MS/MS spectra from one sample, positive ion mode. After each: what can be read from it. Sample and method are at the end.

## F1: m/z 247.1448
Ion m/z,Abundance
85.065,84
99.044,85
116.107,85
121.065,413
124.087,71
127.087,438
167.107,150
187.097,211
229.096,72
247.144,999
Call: Ion formula C14H19N2O2+; adduct and structure open. Retention 1.1 min.
Fragment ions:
85.065 = C5H9O+
99.044 = C5H7O2+
116.107 = C6H14NO+
121.065 = C8H9O+
127.087 = C6H11N2O+
167.107 = C10H15O2+
247.144 = precursor

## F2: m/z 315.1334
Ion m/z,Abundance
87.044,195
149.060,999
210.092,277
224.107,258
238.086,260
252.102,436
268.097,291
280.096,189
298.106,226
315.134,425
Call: Ion formula probably C17H19N2O4+. Retention 1.5 min.
Fragment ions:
87.044 = C4H7O2+
149.060 = C9H9O2+
210.092 = C14H12NO+
224.107 = C15H14NO+
238.086 = C15H12NO2+
252.102 = C16H14NO2+
268.097 = C16H14NO3+
280.096 = C17H14NO3+
298.106 = C17H16NO4+
315.134 = precursor

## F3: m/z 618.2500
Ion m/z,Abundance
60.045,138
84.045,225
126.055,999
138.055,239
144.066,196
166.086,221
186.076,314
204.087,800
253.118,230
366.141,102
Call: C26H40N3O14+; most likely C26H39N3O14 as [M+H]+. No structure assigned. Likely class: Carboxylic acids and derivatives. Retention 0.9 min.
Fragment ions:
60.045 = C2H6NO+
84.045 = C4H6NO+
126.055 = C6H8NO2+
138.055 = C7H8NO2+
144.066 = C6H10NO3+
166.086 = C9H12NO2+
186.076 = C8H12NO4+
204.087 = C8H14NO5+
253.118 = C12H17N2O4+
366.141 = C14H24NO10+

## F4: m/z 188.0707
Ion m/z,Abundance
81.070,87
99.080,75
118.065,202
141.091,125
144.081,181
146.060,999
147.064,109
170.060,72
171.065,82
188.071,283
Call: Ion formula C11H10NO2+; adduct and structure open. Retention 0.9 min.
Fragment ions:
118.065 = C8H8N+
144.081 = C10H10N+
146.060 = C9H8NO+
170.060 = C11H8NO+
188.071 = precursor

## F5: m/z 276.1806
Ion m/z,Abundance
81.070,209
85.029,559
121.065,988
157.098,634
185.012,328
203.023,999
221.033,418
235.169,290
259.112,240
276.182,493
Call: [M+H]+ of CAR 6:0;O, C13H25NO5 (rule-based lipid annotation). Retention 0.8 min.
Fragment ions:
81.070 = C6H9+
85.029 = C4H5O2+
121.065 = C8H9O+
276.182 = precursor

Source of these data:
Organism: Homo sapiens
Mass spectrometer: Q Exactive
This injection: material: feces; extract: ethanol-water (9:1); method: C18 reverse phase, positive ESI, Q Exactive; time: day 8
Tags: SEED, untargeted metabolomics, fecal
Accession: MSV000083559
